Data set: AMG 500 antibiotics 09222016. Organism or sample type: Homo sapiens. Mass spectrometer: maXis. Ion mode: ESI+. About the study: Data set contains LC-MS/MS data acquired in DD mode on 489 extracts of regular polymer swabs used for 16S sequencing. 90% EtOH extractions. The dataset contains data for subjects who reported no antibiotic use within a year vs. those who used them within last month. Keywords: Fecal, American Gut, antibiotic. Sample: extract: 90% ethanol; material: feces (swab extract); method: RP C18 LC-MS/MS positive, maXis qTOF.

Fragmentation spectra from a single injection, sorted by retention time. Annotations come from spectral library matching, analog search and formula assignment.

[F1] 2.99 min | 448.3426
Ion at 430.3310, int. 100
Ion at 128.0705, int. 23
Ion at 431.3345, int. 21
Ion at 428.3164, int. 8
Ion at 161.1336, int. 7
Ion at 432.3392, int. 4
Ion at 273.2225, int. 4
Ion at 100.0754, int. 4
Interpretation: Fragment formulas: 430.3310 C27H44NO3+, 128.0705 C6H10NO2+. Composition C27H46NO4+; not identified further. Confidence 1.00.

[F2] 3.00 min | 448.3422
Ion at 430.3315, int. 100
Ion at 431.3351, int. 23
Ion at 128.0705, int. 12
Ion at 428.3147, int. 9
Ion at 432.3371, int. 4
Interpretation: Fragments: 430.3315 C27H44NO3+, 128.0705 C6H10NO2+. Composition C27H46NO4+; not identified further. Confidence 1.00.

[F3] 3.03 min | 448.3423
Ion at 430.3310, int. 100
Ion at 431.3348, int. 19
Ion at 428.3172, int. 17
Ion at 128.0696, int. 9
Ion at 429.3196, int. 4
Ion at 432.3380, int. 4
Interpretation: Composition C27H46NO4+; not identified further. Confidence 1.00.

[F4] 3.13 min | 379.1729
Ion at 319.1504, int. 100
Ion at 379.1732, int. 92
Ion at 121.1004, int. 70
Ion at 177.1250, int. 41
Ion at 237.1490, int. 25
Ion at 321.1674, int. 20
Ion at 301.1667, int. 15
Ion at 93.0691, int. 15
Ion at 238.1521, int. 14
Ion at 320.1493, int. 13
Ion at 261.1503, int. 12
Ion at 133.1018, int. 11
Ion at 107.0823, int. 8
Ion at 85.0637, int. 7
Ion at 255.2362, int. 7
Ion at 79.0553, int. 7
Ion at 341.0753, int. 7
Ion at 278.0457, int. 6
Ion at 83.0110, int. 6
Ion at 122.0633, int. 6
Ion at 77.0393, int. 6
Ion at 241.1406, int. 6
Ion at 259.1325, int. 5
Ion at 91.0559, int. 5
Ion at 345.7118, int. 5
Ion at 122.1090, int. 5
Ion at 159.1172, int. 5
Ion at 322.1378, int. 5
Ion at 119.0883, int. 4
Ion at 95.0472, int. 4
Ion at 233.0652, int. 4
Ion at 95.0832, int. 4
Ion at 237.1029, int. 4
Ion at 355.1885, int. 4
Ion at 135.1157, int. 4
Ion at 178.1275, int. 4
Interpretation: Assigned ions: 319.1504 C16H24NaO5+, 237.1490 C14H21O3+, 177.1250 C10H18NaO+, 133.1018 C10H13+, 121.1004 C9H13+, 93.0691 C7H9+. Ion C18H28NaO7+, likely [M+Na]+ of C18H28O7; structure open. Confidence 0.96.

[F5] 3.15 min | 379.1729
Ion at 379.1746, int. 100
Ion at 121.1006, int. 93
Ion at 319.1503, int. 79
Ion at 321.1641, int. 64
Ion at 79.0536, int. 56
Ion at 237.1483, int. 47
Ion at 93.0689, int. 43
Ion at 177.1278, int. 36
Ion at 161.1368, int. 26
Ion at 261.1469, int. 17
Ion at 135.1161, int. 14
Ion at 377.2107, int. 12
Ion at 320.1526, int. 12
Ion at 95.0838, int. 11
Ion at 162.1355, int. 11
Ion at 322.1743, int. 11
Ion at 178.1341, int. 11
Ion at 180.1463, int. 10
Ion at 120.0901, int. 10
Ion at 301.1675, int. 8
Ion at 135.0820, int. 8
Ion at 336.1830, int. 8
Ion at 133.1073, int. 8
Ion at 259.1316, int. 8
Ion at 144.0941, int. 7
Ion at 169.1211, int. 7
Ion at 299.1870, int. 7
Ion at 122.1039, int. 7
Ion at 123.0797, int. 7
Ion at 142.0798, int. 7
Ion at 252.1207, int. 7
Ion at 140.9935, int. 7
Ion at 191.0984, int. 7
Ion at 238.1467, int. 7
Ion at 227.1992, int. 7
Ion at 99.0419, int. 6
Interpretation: Ion C18H28NaO7+, likely [M+Na]+ of C18H28O7; structure open. Likely class: Carboxylic acids and derivatives. Confidence 0.94.

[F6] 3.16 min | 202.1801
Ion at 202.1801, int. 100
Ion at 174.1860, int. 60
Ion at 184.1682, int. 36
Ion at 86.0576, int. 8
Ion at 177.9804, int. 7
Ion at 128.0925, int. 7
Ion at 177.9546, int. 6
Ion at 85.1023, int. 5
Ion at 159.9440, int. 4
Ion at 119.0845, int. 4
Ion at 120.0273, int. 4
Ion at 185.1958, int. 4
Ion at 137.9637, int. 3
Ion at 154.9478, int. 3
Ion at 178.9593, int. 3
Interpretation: Composition C11H24NO2+; not identified further. Confidence 0.96.
Ranked candidates for C11H23NO2 [M+H]+: 9% 3-hydroxy-N-methyldecanamide, CCCCCCCC(O)CC(=O)NC; 9% 11-aminoundecanoicacid, NCCCCCCCCCCC(=O)O; 5% CCCCCC(O)CC(=O)NCCC (in silico); 77% something else

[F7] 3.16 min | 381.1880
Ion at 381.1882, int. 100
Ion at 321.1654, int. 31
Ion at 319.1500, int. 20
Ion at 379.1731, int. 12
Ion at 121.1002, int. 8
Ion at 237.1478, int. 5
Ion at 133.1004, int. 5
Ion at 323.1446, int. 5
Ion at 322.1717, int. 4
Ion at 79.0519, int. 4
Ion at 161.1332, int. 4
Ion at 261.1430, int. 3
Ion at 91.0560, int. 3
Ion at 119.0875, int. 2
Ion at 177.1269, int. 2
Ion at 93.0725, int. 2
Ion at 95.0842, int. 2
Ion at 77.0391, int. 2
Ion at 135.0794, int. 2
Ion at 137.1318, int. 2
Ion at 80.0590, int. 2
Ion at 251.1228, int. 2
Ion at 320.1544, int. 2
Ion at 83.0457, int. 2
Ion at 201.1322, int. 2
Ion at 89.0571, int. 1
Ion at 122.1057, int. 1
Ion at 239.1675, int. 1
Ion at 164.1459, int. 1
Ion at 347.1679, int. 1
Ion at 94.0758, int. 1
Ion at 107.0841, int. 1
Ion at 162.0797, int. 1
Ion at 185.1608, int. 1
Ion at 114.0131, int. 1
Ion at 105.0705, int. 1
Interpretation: Peaks explained: 323.1446 C15H24NaO6+, 321.1654 C16H26NaO5+, 319.1500 C16H24NaO5+, 237.1478 C14H21O3+, 133.1004 C10H13+, 121.1002 C9H13+. Ion C18H30NaO7+, likely [M+Na]+ of C18H30O7; structure open. Confidence 0.95.
Ranked candidates for C18H30O7 [M+Na]+: 15% 2-[6-(2,4-diacetyloxybutyl)-3-methyloxan-2-yl]ethyl acetate, CC(=O)OCCC(CC1CCC(C)C(CCOC(C)=O)O1)OC(C)=O; 85% something else

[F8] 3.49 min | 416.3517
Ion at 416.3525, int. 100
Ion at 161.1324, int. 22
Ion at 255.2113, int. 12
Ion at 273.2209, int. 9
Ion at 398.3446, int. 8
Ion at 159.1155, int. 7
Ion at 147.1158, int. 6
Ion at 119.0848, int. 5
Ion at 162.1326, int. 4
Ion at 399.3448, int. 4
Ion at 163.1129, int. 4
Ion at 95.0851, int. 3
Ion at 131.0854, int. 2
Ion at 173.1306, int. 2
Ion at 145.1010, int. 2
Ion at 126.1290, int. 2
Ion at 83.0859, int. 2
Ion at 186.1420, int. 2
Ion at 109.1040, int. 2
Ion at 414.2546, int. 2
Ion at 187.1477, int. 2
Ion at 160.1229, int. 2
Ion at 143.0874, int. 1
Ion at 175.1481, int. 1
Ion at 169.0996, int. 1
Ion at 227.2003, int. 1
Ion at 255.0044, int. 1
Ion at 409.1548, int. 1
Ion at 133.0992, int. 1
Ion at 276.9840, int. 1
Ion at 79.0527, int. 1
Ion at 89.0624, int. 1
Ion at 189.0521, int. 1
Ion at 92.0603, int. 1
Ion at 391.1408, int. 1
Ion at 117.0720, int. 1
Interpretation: Composition C27H46NO2+; not identified further. Confidence 1.00.

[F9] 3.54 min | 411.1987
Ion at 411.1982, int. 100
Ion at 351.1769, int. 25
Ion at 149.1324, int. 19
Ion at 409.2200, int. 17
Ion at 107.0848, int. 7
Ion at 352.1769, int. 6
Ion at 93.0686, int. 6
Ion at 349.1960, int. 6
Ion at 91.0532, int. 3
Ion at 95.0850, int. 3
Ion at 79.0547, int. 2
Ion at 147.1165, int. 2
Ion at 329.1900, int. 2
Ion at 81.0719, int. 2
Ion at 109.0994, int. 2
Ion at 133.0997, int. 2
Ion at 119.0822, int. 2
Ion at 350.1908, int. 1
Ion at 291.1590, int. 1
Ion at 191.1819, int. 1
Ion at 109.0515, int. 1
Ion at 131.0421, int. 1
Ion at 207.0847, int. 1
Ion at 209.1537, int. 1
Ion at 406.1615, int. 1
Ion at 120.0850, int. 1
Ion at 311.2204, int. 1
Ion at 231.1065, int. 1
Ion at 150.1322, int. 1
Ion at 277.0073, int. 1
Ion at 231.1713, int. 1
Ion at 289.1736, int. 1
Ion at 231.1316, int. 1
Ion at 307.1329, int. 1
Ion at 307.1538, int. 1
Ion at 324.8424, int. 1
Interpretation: Ion C19H32NaO8+, likely [M+Na]+ of C19H32O8; structure open. Confidence 0.95.

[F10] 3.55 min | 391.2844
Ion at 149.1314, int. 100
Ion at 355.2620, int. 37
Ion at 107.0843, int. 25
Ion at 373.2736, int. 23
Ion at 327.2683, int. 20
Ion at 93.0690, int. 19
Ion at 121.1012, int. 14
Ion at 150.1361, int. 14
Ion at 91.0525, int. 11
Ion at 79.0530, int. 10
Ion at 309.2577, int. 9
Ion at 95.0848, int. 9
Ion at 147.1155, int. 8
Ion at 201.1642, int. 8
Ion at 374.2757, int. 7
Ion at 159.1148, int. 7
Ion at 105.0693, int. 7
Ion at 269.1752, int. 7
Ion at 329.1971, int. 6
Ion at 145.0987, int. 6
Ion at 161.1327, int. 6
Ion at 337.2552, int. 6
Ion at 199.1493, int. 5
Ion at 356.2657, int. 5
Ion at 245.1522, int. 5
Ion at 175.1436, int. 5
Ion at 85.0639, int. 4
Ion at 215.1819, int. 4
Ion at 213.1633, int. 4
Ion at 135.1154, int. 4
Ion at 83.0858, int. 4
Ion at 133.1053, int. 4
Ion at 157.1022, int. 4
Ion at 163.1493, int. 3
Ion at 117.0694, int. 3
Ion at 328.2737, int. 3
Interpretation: Ion C24H39O4+, likely [M+H]+ of C24H38O4; structure open. Confidence 0.94.
Ranked candidates for C24H38O4 [M+H]+: 20% 12-Ketolithocholic acid, CC(CCC(=O)O)C1CCC2C3CCC4CC(O)CCC4(C)C3CC(=O)C12C; 6% 3beta-Hydroxy-11-oxo-5beta-cholan-24-oic Acid, CC(CCC(=O)O)C1CCC2C3CCC4CC(O)CCC4(C)C3C(=O)CC12C; 6% 3a,7k-chenodeoxy-cholic-acid, CC(CCC(=O)O)C1CCC2C3C(=O)CC4CC(O)CCC4(C)C3CCC12C; 3% 7beta-Hydroxy-12-oxo-5beta-cholan-24-oic Acid, CC(CCC(=O)O)C1CCC2C3C(O)CC4CCCCC4(C)C3CC(=O)C12C; 65% something else

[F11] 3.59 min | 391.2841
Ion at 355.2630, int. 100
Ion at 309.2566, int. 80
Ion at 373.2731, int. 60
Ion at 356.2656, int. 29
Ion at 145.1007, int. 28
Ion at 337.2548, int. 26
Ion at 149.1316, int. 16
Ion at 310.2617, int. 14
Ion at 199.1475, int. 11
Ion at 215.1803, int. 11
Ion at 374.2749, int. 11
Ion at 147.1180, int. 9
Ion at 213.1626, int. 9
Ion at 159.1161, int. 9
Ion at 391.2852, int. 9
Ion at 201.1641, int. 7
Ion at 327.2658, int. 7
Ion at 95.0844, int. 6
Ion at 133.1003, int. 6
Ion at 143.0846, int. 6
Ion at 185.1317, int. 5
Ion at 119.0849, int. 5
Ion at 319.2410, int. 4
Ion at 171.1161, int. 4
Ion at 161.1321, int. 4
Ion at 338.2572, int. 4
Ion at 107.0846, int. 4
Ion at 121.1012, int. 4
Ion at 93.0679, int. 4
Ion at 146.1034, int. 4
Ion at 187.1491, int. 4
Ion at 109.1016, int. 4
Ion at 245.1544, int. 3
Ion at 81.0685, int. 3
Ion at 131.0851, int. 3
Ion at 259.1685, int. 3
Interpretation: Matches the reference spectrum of 12-Ketolithocholic acid. Formula C24H38O4, ion [M+H]+, structure C1CC2CC(O)CCC2(C)C2CC(=O)C3(C)C(C(C)CCC(=O)O)CCC3C12.

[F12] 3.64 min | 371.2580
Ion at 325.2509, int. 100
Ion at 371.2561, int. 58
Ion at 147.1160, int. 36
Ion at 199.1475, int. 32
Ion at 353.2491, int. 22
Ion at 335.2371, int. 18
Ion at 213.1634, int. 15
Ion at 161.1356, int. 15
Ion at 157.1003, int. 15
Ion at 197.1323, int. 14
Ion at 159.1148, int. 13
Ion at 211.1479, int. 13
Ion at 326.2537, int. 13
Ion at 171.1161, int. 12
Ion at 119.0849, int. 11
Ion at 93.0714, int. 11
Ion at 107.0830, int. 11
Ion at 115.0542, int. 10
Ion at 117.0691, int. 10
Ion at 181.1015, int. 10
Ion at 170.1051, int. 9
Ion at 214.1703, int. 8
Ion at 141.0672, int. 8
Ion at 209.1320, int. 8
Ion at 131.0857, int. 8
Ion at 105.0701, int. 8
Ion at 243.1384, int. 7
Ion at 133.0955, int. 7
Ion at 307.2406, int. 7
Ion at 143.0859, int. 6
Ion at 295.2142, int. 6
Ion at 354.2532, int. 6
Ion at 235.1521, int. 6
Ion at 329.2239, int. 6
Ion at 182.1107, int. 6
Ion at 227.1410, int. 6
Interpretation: Composition C24H35O3+; not identified further. Confidence 1.00.
